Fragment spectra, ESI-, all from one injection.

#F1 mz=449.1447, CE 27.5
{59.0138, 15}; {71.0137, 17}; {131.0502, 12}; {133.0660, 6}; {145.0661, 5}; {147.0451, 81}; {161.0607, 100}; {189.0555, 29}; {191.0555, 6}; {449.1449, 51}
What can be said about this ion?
Ion C22H25O10-, likely [M-H]- of C22H26O10; structure open.
Assigned peaks: 59.0138 C2H3O2- | 71.0137 C3H3O2- | 131.0502 C9H7O- | 133.0660 C9H9O- | 145.0661 C10H9O- | 147.0451 C9H7O2- | 161.0607 C10H9O2- | 189.0555 C11H9O3- | 191.0555 C7H11O6- | 449.1449 precursor

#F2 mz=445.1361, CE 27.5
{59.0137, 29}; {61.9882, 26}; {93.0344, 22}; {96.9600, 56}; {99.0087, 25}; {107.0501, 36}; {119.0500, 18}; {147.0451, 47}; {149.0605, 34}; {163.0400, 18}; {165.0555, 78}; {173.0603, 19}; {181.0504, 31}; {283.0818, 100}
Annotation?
Ion formula C19H25O12-; adduct and structure open.
Assigned peaks: 59.0137 C2H3O2- | 93.0344 C6H5O- | 99.0087 C4H3O3- | 107.0501 C7H7O- | 119.0500 C8H7O- | 147.0451 C9H7O2- | 149.0605 C9H9O2- | 163.0400 C9H7O3- | 165.0555 C9H9O3- | 173.0603 C11H9O2- | 181.0504 C9H9O4- | 283.0818 C13H15O7-

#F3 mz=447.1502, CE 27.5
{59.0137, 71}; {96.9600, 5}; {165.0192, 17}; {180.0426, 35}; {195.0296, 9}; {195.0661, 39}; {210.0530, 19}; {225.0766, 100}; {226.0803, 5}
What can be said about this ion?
Ion C19H27O12-, likely [M+CH3COO]- of C17H24O10; structure open.
Assigned peaks: 59.0137 C2H3O2- | 165.0192 C8H5O4- | 180.0426 C9H8O4-• | 195.0296 C9H7O5- | 195.0661 C10H11O4- | 210.0530 C10H10O5-• | 225.0766 C11H13O5-
Structure candidates for C17H24O10 [M+CH3COO]-, most likely first: COc1cc(C(=O)CCO)cc(OC)c1OC1OC(CO)C(O)C(O)C1O (in silico), p=0.16 | COc1cc(C2OC2CO)cc(OC)c1OC1OC(CO)C(O)C(O)C1O, p=0.06 | something else, p=0.78

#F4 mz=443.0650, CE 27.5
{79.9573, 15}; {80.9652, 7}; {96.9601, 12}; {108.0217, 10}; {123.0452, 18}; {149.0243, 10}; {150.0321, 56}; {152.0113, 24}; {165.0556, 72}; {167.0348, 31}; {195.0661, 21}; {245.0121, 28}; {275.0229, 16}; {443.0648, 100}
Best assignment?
Ion formula C18H19O11S-; adduct and structure open.
Assigned peaks: 80.9652 HO3S- | 96.9601 HO4S- | 108.0217 C6H4O2-• | 123.0452 C7H7O2- | 149.0243 C8H5O3- | 150.0321 C8H6O3-• | 152.0113 C7H4O4-• | 165.0556 C9H9O3- | 167.0348 C8H7O4- | 195.0661 C10H11O4- | 245.0121 C9H9O6S- | 275.0229 C10H11O7S- | 443.0648 precursor

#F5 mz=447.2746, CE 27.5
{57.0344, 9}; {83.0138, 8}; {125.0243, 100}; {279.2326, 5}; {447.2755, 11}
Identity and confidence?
Ion formula C26H39O6-; adduct and structure open.
Assigned peaks: 57.0344 C3H5O- | 83.0138 C4H3O2- | 125.0243 C6H5O3- | 279.2326 C18H31O2- | 447.2755 precursor

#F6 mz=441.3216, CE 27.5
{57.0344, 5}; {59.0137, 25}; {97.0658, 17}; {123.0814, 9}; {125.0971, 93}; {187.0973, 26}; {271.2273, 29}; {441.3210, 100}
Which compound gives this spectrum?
Ion C25H45O6-, likely [M-H]- of C25H46O6; structure open. Likely class: Fatty Acyls.
Assigned peaks: 57.0344 C3H5O- | 59.0137 C2H3O2- | 97.0658 C6H9O- | 123.0814 C8H11O- | 125.0971 C8H13O- | 187.0973 C9H15O4- | 271.2273 C16H31O3- | 441.3210 precursor
Structure candidates for C25H46O6 [M-H]-, most likely first: O=C(O)CCCCCCCCCCCCCCCOC(=O)CCCCCCCC(=O)O (in silico), p=0.17 | something else, p=0.83

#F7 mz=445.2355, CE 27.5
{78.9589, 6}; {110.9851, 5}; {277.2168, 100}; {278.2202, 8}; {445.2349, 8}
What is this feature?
Ion C22H38O7P-, likely [M-H]- of C22H39O7P; structure open.
Assigned peaks: 78.9589 O3P- | 110.9851 CH4O4P- | 277.2168 C18H29O2- | 445.2349 precursor
Structure candidates for C22H39O7P [M-H]-, most likely first: CCC=CCC=CCC=CCCCCCCCC(=O)OCC(O)COP(=O)(O)OC (in silico), p=0.13 | CCC=CCC=CCC=CCCCCCCCC(=O)OC(CO)COP(=O)(O)OC (in silico), p=0.04 | something else, p=0.83

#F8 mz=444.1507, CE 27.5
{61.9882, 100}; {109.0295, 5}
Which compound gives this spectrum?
Level 4: C19H26NO11-.
Assigned peaks: 109.0295 C6H5O2-

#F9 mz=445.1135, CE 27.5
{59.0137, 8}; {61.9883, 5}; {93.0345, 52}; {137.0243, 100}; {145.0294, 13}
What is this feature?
Ion C22H21O10-, likely [M-H]- of C22H22O10; structure open.
Assigned peaks: 59.0137 C2H3O2- | 93.0345 C6H5O- | 137.0243 C7H5O3- | 145.0294 C9H5O2-

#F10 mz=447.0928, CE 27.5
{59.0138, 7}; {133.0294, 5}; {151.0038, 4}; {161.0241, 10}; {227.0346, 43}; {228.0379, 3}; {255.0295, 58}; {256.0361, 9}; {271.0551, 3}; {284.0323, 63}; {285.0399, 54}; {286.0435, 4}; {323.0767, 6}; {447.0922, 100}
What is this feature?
Kaempferol-3-O-glucoside, C21H20O11, [M-H]-, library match (level 2). SMILES O=c1c(OC2OC(CO)C(O)C(O)C2O)c(-c2ccc(O)cc2)oc2cc(O)cc(O)c12 Regioisomers cannot be ruled out by MS2.
Assigned peaks: 227.0346 C13H7O4- | 284.0323 C15H8O6-• | 285.0399 C15H9O6- | 447.0922 precursor

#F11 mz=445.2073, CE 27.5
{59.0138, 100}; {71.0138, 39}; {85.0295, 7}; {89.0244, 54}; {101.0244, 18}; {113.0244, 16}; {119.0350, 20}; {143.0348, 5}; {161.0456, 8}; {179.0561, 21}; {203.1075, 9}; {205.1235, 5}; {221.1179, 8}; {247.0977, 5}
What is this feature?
Ion C21H33O10-, likely [M-H]- of C21H34O10; structure open.
Assigned peaks: 59.0138 C2H3O2- | 71.0138 C3H3O2- | 85.0295 C4H5O2- | 89.0244 C3H5O3- | 101.0244 C4H5O3- | 113.0244 C5H5O3- | 119.0350 C4H7O4- | 143.0348 C6H7O4- | 161.0456 C6H9O5- | 179.0561 C6H11O6- | 203.1075 C13H15O2- | 205.1235 C13H17O2- | 221.1179 C13H17O3-
Structure candidates, most likely first: CC(C=CC1(O)C(C)(C)CC(OC2OC(CO)C(O)C(O)C2O)CC1(C)O)=CC(=O)O as [M-H]-, p=0.05 | CC(=O)C=CC=C1C(C)(C)CC(OC2OC(CO)C(O)C(O)C2O)CC1(C)O as [M+HCOO]-, p=0.04 | CC(=CCC(COC1OC(CO)C(O)C(O)C1O)C(C)C(=O)O)CC1CC(C)C(=O)O1 as [M-H]-, p=0.03 | something else, p=0.88

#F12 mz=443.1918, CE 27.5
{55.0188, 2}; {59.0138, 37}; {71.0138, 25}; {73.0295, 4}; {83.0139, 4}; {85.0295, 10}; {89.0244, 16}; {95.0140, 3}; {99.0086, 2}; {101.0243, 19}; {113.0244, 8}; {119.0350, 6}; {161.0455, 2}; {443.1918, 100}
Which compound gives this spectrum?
Ion C21H31O10-, likely [M-H]- of C21H32O10; structure open.
Assigned peaks: 55.0188 C3H3O- | 59.0138 C2H3O2- | 71.0138 C3H3O2- | 73.0295 C3H5O2- | 83.0139 C4H3O2- | 85.0295 C4H5O2- | 89.0244 C3H5O3- | 95.0140 C5H3O2- | 99.0086 C4H3O3- | 101.0243 C4H5O3- | 113.0244 C5H5O3- | 119.0350 C4H7O4- | 161.0455 C6H9O5- | 443.1918 precursor
Structure candidates for C21H32O10 [M-H]-, most likely first: dihydrophaseic acid 4-O-glucoside, CC(C=CC1(O)C2(C)COC1(C)CC(OC1OC(CO)C(O)C(O)C1O)C2)=CC(=O)O, p=0.16 | something else, p=0.84

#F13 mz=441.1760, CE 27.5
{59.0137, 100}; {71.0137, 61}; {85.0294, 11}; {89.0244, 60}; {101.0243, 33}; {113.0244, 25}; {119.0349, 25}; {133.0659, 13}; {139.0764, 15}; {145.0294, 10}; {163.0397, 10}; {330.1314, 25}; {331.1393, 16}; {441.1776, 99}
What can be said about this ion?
Ion C21H29O10-, likely [M-H]- of C21H30O10; structure open. Likely class: Prenol lipids.
Assigned peaks: 59.0137 C2H3O2- | 71.0137 C3H3O2- | 85.0294 C4H5O2- | 89.0244 C3H5O3- | 101.0243 C4H5O3- | 113.0244 C5H5O3- | 119.0349 C4H7O4- | 133.0659 C9H9O- | 139.0764 C8H11O2- | 145.0294 C9H5O2- | 163.0397 C9H7O3- | 330.1314 C15H22O8-• | 331.1393 C15H23O8- | 441.1776 precursor
Structure candidates for C21H30O10 [M-H]-, most likely first: CC(C=CC1(O)C(C)=CC(=O)CC1(C)COC1OC(CO)C(O)C(O)C1O)=CC(=O)O, p=0.46 | CC(C=CC1(O)C(COC2OC(CO)C(O)C(O)C2O)=CC(=O)CC1(C)C)=CC(=O)O, p=0.11 | something else, p=0.43

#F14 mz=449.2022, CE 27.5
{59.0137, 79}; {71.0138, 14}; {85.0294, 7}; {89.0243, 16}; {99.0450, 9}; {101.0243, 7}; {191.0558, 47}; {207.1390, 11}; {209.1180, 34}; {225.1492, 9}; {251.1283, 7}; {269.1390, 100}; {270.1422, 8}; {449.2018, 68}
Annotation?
Ion C20H33O11-, likely [M-H]- of C20H34O11; structure open.
Assigned peaks: 59.0137 C2H3O2- | 71.0138 C3H3O2- | 85.0294 C4H5O2- | 89.0243 C3H5O3- | 99.0450 C5H7O2- | 101.0243 C4H5O3- | 191.0558 C7H11O6- | 207.1390 C13H19O2- | 209.1180 C12H17O3- | 225.1492 C13H21O3- | 251.1283 C14H19O4- | 269.1390 C14H21O5- | 449.2018 precursor
Structure candidates for C20H34O11 [M-H]-, most likely first: CC(CC=CCC(C)C(CC(=O)O)OC1OC(CO)C(O)C(O)C1O)C(O)CC(=O)O, p=0.24 | something else, p=0.76

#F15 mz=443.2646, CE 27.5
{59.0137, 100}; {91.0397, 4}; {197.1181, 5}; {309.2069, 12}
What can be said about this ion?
Ion formula C23H39O8-; adduct and structure open.
Assigned peaks: 59.0137 C2H3O2- | 91.0397 C3H7O3- | 197.1181 C11H17O3- | 309.2069 C18H29O4-

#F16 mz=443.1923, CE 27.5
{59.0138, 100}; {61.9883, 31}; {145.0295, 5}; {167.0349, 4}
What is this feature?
Ion formula C21H31O10-; adduct and structure open.
Assigned peaks: 59.0138 C2H3O2- | 145.0295 C9H5O2- | 167.0349 C8H7O4-

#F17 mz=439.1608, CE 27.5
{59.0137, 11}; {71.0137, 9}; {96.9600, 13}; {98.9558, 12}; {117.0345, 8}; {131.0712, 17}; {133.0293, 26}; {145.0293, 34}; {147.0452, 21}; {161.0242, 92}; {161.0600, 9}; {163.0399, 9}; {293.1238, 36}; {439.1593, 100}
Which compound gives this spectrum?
Ion formula C21H27O10-; adduct and structure open.
Assigned peaks: 59.0137 C2H3O2- | 71.0137 C3H3O2- | 117.0345 C8H5O- | 131.0712 C6H11O3- | 133.0293 C8H5O2- | 145.0293 C9H5O2- | 147.0452 C9H7O2- | 161.0242 C9H5O3- | 163.0399 C9H7O3- | 293.1238 C12H21O8- | 439.1593 precursor

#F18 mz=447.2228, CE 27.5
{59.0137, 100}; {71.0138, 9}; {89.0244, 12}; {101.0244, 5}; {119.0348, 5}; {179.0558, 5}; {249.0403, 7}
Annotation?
Ion formula C21H35O10-; adduct and structure open. Likely class: Prenol lipids.
Assigned peaks: 59.0137 C2H3O2- | 71.0138 C3H3O2- | 89.0244 C3H5O3- | 101.0244 C4H5O3- | 119.0348 C4H7O4- | 179.0558 C6H11O6-

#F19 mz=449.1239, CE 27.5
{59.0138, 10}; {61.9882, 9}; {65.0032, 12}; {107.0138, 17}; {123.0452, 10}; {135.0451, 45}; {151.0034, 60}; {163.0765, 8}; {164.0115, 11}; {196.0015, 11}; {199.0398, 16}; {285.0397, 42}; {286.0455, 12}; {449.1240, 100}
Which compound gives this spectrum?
Ion formula C25H21O8-; adduct and structure open.
Assigned peaks: 59.0138 C2H3O2- | 65.0032 C4HO- | 123.0452 C7H7O2- | 135.0451 C8H7O2- | 163.0765 C10H11O2- | 199.0398 C12H7O3- | 285.0397 C15H9O6- | 449.1240 precursor

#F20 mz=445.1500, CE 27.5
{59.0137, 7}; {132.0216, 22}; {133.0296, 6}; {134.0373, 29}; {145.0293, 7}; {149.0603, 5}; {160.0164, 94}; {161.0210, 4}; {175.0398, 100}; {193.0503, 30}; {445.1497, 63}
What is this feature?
Ion C23H25O9-, likely [M-H]- of C23H26O9; structure open.
Assigned peaks: 59.0137 C2H3O2- | 133.0296 C8H5O2- | 134.0373 C8H6O2-• | 145.0293 C9H5O2- | 149.0603 C9H9O2- | 175.0398 C10H7O3- | 193.0503 C10H9O4- | 445.1497 precursor

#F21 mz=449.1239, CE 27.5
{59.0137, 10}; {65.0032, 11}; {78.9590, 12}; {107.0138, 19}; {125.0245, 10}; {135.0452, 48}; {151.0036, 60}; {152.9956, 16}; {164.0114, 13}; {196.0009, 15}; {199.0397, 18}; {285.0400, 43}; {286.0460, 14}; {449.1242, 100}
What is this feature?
Ion C25H21O8-, likely [M-H]- of C25H22O8; structure open.
Assigned peaks: 59.0137 C2H3O2- | 65.0032 C4HO- | 125.0245 C6H5O3- | 135.0452 C8H7O2- | 199.0397 C12H7O3- | 285.0400 C15H9O6- | 449.1242 precursor

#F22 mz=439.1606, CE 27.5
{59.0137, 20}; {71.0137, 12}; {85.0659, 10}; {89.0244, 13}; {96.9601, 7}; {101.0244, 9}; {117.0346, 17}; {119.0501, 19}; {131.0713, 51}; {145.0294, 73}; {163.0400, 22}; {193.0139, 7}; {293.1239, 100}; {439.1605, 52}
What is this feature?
Ion formula C21H27O10-; adduct and structure open.
Assigned peaks: 59.0137 C2H3O2- | 71.0137 C3H3O2- | 85.0659 C5H9O- | 89.0244 C3H5O3- | 101.0244 C4H5O3- | 117.0346 C8H5O- | 119.0501 C8H7O- | 131.0713 C6H11O3- | 145.0294 C9H5O2- | 163.0400 C9H7O3- | 193.0139 C9H5O5- | 293.1239 C12H21O8- | 439.1605 precursor

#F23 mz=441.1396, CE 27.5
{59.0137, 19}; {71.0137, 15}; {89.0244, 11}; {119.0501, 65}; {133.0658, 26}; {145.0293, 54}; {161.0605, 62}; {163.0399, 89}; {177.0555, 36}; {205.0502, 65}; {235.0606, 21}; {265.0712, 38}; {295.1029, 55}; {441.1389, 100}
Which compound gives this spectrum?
Ion C20H25O11-, likely [M-H]- of C20H26O11; structure open.
Assigned peaks: 59.0137 C2H3O2- | 71.0137 C3H3O2- | 89.0244 C3H5O3- | 119.0501 C8H7O- | 133.0658 C9H9O- | 145.0293 C9H5O2- | 161.0605 C10H9O2- | 163.0399 C9H7O3- | 177.0555 C10H9O3- | 205.0502 C11H9O4- | 235.0606 C12H11O5- | 265.0712 C13H13O6- | 295.1029 C11H19O9- | 441.1389 precursor

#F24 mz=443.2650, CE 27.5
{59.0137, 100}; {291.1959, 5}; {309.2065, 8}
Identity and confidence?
Ion formula C23H39O8-; adduct and structure open.
Assigned peaks: 59.0137 C2H3O2- | 291.1959 C18H27O3- | 309.2065 C18H29O4-

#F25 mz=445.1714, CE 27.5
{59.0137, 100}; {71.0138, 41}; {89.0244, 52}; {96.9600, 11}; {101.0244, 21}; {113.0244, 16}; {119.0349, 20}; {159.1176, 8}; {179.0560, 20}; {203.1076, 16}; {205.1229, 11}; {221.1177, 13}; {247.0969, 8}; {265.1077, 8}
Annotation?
Ion C20H29O11-, likely [M-H]- of C20H30O11; structure open.
Assigned peaks: 59.0137 C2H3O2- | 71.0138 C3H3O2- | 89.0244 C3H5O3- | 101.0244 C4H5O3- | 113.0244 C5H5O3- | 119.0349 C4H7O4- | 159.1176 C12H15- | 179.0560 C6H11O6- | 203.1076 C13H15O2- | 205.1229 C13H17O2- | 265.1077 C14H17O5-

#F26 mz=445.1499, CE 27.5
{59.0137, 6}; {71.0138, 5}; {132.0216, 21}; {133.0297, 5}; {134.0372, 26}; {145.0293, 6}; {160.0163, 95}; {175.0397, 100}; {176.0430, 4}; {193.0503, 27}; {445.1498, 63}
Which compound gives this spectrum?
Ion C23H25O9-, likely [M-H]- of C23H26O9; structure open.
Assigned peaks: 59.0137 C2H3O2- | 71.0138 C3H3O2- | 133.0297 C8H5O2- | 134.0372 C8H6O2-• | 145.0293 C9H5O2- | 175.0397 C10H7O3- | 193.0503 C10H9O4- | 445.1498 precursor

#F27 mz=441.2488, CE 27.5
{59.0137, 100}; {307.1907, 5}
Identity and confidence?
Ion formula C23H37O8-; adduct and structure open.
Assigned peaks: 59.0137 C2H3O2- | 307.1907 C18H27O4-

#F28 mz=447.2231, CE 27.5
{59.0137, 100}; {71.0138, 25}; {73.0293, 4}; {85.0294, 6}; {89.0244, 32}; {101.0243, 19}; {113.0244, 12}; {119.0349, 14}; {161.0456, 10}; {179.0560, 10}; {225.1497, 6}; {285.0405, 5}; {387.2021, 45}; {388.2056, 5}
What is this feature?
Ion formula C21H35O10-; adduct and structure open.
Assigned peaks: 59.0137 C2H3O2- | 71.0138 C3H3O2- | 73.0293 C3H5O2- | 85.0294 C4H5O2- | 89.0244 C3H5O3- | 101.0243 C4H5O3- | 113.0244 C5H5O3- | 119.0349 C4H7O4- | 161.0456 C6H9O5- | 179.0560 C6H11O6- | 225.1497 C13H21O3- | 387.2021 C19H31O8- (loss of C2H4O2)

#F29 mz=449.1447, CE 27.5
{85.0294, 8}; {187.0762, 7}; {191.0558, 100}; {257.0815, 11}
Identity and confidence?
Ion C22H25O10-, likely [M-H]- of C22H26O10; structure open.
Assigned peaks: 85.0294 C4H5O2- | 187.0762 C12H11O2- | 191.0558 C7H11O6- | 257.0815 C15H13O4-

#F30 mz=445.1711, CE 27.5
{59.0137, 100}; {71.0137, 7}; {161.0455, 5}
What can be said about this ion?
Ion formula C20H29O11-; adduct and structure open.
Assigned peaks: 59.0137 C2H3O2- | 71.0137 C3H3O2- | 161.0455 C6H9O5-

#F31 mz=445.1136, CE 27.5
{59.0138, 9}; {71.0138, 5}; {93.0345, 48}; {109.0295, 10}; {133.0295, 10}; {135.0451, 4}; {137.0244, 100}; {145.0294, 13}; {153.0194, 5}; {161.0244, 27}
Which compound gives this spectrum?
Ion C22H21O10-, likely [M-H]- of C22H22O10; structure open.
Assigned peaks: 59.0138 C2H3O2- | 71.0138 C3H3O2- | 93.0345 C6H5O- | 109.0295 C6H5O2- | 133.0295 C8H5O2- | 135.0451 C8H7O2- | 137.0244 C7H5O3- | 145.0294 C9H5O2- | 153.0194 C7H5O4- | 161.0244 C9H5O3-

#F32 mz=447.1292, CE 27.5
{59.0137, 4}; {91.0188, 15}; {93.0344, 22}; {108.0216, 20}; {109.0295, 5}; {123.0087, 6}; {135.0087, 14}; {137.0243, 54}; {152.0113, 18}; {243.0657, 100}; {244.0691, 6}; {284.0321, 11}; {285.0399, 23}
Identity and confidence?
Ion C22H23O10-, likely [M-H]- of C22H24O10; structure open.
Assigned peaks: 59.0137 C2H3O2- | 93.0344 C6H5O- | 108.0216 C6H4O2-• | 109.0295 C6H5O2- | 137.0243 C7H5O3- | 152.0113 C7H4O4-• | 243.0657 C14H11O4- | 284.0321 C15H8O6-• | 285.0399 C15H9O6-

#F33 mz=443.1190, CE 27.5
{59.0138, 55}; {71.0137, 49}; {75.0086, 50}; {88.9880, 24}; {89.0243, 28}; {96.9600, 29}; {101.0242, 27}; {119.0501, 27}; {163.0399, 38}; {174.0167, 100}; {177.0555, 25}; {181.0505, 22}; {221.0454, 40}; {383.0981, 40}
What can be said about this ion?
Ion formula probably C19H23O12-.
Assigned peaks: 59.0138 C2H3O2- | 71.0137 C3H3O2- | 75.0086 C2H3O3- | 88.9880 C2HO4- | 89.0243 C3H5O3- | 101.0242 C4H5O3- | 119.0501 C8H7O- | 163.0399 C9H7O3- | 174.0167 C6H6O6-• | 177.0555 C10H9O3- | 181.0505 C9H9O4- | 221.0454 C11H9O5- | 383.0981 C17H19O10- (loss of C2H4O2)

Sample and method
Species named by the depositors: Salix chienii
Mass spectrometer: Q Exactive
Study: Reference metabolome of Salix chienii, several tissues, redundant spectra removed
